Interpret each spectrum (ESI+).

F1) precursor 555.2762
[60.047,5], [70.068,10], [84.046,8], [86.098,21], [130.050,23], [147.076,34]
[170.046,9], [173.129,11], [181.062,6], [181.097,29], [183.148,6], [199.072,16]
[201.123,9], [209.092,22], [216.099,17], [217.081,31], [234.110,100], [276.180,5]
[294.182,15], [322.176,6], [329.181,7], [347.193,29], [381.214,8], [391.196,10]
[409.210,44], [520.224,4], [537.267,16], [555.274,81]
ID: Likely formula C24H38N6O9 ([M+H]+, ion C24H39N6O9+). Class: Polypeptides. Confidence 0.98. Retention 3.4 min.
Peaks:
  130.050 C5H8NO3+
  147.076 C5H11N2O3+
  173.129 C8H17N2O2+
  181.062 C8H9N2O3+
  181.097 C9H13N2O2+
  183.148 C10H19N2O+
  201.123 C9H17N2O3+
  209.092 C10H13N2O3+
  216.099 C8H14N3O4+
  217.081 C8H13N2O5+
  234.110 C8H16N3O5+
  276.180 C13H26NO5+
  294.182 C15H24N3O3+
  322.176 C16H24N3O4+
  347.193 C14H27N4O6+
  409.210 C19H29N4O6+
  537.267 C24H37N6O8+
  555.274 precursor

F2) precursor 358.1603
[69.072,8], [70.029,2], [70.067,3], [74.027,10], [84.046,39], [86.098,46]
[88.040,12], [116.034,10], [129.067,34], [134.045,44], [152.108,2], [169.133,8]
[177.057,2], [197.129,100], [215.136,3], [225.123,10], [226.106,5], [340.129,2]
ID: Likely formula C15H23N3O7 ([M+H]+, ion C15H24N3O7+). Confidence 0.90. Retention 3.4 min.
Possible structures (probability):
  CC(C)CC(NC(=O)C1CCC(=O)N1)C(=O)NC(CC(=O)O)C(=O)O as [M+H]+ (in silico) 0.16
  Glu-Leu-Asp, CC(C)CC(NC(=O)C(N)CCC(=O)O)C(=O)NC(CC(=O)O)C(=O)O as [M+H-H2O]+ 0.04
  other 0.80
Peaks:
  84.046 C4H6NO+
  88.040 C3H6NO2+
  116.034 C4H6NO3+
  134.045 C4H8NO4+
  169.133 C9H17N2O+
  197.129 C10H17N2O2+
  225.123 C11H17N2O3+
  226.106 C11H16NO4+

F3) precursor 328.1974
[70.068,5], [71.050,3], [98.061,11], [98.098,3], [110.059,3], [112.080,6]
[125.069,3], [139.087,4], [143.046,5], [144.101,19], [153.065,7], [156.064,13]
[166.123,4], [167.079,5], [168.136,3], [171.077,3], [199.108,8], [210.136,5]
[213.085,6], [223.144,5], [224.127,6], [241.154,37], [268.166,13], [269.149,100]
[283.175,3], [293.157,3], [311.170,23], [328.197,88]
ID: Likely formula C14H25N5O4 ([M+H]+, ion C14H26N5O4+). Class: Carboxylic acids and derivatives. Confidence 0.99. Retention 3.4 min.
Peaks:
  98.061 C5H8NO+
  139.087 C7H11N2O+
  143.046 C5H7N2O3+
  153.065 C7H9N2O2+
  199.108 C9H15N2O3+
  223.144 C12H19N2O2+
  224.127 C12H18NO3+
  241.154 C12H21N2O3+
  268.166 C13H22N3O3+
  269.149 C13H21N2O4+
  311.170 C14H23N4O4+
  328.197 precursor

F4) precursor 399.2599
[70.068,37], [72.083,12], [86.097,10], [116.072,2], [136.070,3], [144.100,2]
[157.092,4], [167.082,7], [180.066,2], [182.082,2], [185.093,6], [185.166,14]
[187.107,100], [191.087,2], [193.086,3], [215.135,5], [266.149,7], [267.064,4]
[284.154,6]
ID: Likely formula C19H34N4O5 ([M+H]+, ion C19H35N4O5+). Class: Polypeptides. Confidence 0.94. Retention 3.4 min.
Possible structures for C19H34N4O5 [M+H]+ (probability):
  CC(C)CC(N)C(=O)NC(C(=O)N1CCCC1C(=O)NC(C)C(=O)O)C(C)C (in silico) 0.06
  CCC(C)C(N)C(=O)NC(C(=O)N1CCCC1C(=O)NC(C)C(=O)O)C(C)C (in silico) 0.04
  CCC(C)C(NC(=O)C(N)C(C)C)C(=O)N1CCCC1C(=O)NC(C)C(=O)O (in silico) 0.04
  other 0.86
Peaks:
  86.097 C5H12N+
  167.082 C8H11N2O2+
  185.093 C8H13N2O3+
  185.166 C10H21N2O+
  187.107 C8H15N2O3+
  266.149 C13H20N3O3+

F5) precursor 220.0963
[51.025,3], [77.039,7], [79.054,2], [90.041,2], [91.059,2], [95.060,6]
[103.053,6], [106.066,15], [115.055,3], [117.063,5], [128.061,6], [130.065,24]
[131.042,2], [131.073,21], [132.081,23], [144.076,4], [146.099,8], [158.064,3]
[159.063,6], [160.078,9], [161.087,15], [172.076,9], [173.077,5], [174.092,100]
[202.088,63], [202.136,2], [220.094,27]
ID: Composition C12H14NO3+; not identified further. Confidence 0.98. Retention 3.5 min.
Peaks:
  77.039 C6H5+
  103.053 C8H7+
  106.066 C7H8N+
  130.065 C9H8N+
  131.073 C9H9N+•
  132.081 C9H10N+
  172.076 C11H10NO+
  174.092 C11H12NO+
  220.094 precursor

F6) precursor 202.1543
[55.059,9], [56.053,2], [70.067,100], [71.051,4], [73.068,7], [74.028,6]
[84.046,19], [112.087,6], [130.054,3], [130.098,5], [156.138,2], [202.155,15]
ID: Unassigned. Retention 3.5 min.

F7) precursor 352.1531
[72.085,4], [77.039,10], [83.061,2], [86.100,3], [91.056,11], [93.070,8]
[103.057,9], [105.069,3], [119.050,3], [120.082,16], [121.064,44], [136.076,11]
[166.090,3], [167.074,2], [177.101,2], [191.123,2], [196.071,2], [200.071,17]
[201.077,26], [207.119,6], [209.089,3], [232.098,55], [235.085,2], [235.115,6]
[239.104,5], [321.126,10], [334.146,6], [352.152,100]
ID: Composition C21H22NO4+; not identified further. Confidence 0.99. Retention 3.5 min.
Peaks:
  77.039 C6H5+
  93.070 C7H9+
  105.069 C8H9+
  119.050 C8H7O+
  120.082 C8H10N+
  121.064 C8H9O+
  136.076 C8H10NO+
  200.071 C12H10NO2+
  232.098 C13H14NO3+
  352.152 precursor

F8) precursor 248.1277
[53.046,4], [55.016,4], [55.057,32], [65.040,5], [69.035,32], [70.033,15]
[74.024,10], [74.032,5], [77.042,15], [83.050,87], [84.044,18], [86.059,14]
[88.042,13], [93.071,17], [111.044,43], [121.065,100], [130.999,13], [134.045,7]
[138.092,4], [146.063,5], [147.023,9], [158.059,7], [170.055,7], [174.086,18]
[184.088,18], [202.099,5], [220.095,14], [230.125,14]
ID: Likely formula C14H17NO3 ([M+H]+, ion C14H18NO3+). Confidence 0.91. Retention 3.6 min.
Peaks:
  69.035 C4H5O+
  74.024 C2H4NO2+
  83.050 C5H7O+
  84.044 C4H6NO+
  86.059 C4H8NO+
  111.044 C6H7O2+
  121.065 C8H9O+
  138.092 C8H12NO+
  184.088 C13H12O+•
  220.095 C12H14NO3+

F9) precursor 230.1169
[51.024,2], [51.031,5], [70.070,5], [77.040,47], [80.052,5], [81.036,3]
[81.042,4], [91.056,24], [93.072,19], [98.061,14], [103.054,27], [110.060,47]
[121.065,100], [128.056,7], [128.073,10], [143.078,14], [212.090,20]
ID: Composition C14H16NO2+; not identified further. This ion alone may not settle the call. Confidence 0.91. Retention 3.6 min.
Peaks:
  98.061 C5H8NO+
  103.054 C8H7+
  110.060 C6H8NO+
  121.065 C8H9O+

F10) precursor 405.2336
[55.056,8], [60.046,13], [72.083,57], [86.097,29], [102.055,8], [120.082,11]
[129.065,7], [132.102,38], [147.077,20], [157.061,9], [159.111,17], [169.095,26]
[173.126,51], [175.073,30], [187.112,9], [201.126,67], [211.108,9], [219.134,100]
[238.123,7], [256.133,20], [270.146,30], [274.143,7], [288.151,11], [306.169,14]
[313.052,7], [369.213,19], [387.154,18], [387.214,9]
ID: Likely formula C17H32N4O7 ([M+H]+, ion C17H33N4O7+). Class: Polypeptides. Confidence 0.95. Retention 3.6 min.
Possible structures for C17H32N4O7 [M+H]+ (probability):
  CC(C)CC(NC(=O)C(CO)NC(=O)C(CO)NC(=O)C(N)C(C)C)C(=O)O (in silico) 0.11
  CCC(C)C(NC(=O)C(CO)NC(=O)C(CO)NC(=O)C(N)C(C)C)C(=O)O (in silico) 0.07
  other 0.82
Peaks:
  86.097 C5H12N+
  102.055 C4H8NO2+
  120.082 C8H10N+
  129.065 C5H9N2O2+
  132.102 C6H14NO2+
  147.077 C5H11N2O3+
  157.061 C6H9N2O3+
  175.073 C6H11N2O4+
  187.112 C13H15O+
  201.126 C12H15N3+•
  211.108 C10H15N2O3+
  219.134 C9H19N2O4+
  256.133 C16H18NO2+
  369.213 C17H29N4O5+

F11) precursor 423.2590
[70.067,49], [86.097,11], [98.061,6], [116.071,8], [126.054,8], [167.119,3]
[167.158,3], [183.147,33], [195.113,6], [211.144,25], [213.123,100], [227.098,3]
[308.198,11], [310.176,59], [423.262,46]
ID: Likely formula C21H34N4O5 ([M+H]+, ion C21H35N4O5+). Class: Polypeptides. Confidence 0.98. Retention 3.6 min.
Possible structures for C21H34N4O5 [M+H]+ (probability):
  CC(C)CC(N)C(=O)N1CCCC1C(=O)N1CCCC1C(=O)N1CCCC1C(=O)O (in silico) 0.12
  CCC(C)C(N)C(=O)N1CCCC1C(=O)N1CCCC1C(=O)N1CCCC1C(=O)O (in silico) 0.09
  other 0.79
Peaks:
  86.097 C5H12N+
  98.061 C5H8NO+
  116.071 C5H10NO2+
  195.113 C10H15N2O2+
  211.144 C11H19N2O2+
  213.123 C10H17N2O3+
  308.198 C16H26N3O3+
  310.176 C15H24N3O4+
  423.262 precursor

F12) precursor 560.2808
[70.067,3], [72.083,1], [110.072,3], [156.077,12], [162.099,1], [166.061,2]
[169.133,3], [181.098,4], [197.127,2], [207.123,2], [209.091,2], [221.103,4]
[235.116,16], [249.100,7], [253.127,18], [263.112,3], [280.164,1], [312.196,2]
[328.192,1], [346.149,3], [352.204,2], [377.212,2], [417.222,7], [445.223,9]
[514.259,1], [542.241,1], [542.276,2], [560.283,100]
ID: Likely formula C26H37N7O7 ([M+H]+, ion C26H38N7O7+). Confidence 0.96. Retention 3.6 min.
Peaks:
  110.072 C5H8N3+
  156.077 C6H10N3O2+
  166.061 C7H8N3O2+
  169.133 C9H17N2O+
  181.098 C9H13N2O2+
  312.196 C20H26NO2+
  352.204 C21H26N3O2+
  542.276 C26H36N7O6+
  560.283 precursor

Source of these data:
Source given for the study: vinegar
Mass spectrometer: Agilent 5977B,  TripleTOF5600
Material: commercial vinegar
Dataset: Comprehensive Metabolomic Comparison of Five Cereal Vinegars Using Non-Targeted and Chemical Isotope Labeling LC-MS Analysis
Keywords: GC-MS, LC-MS
Accession: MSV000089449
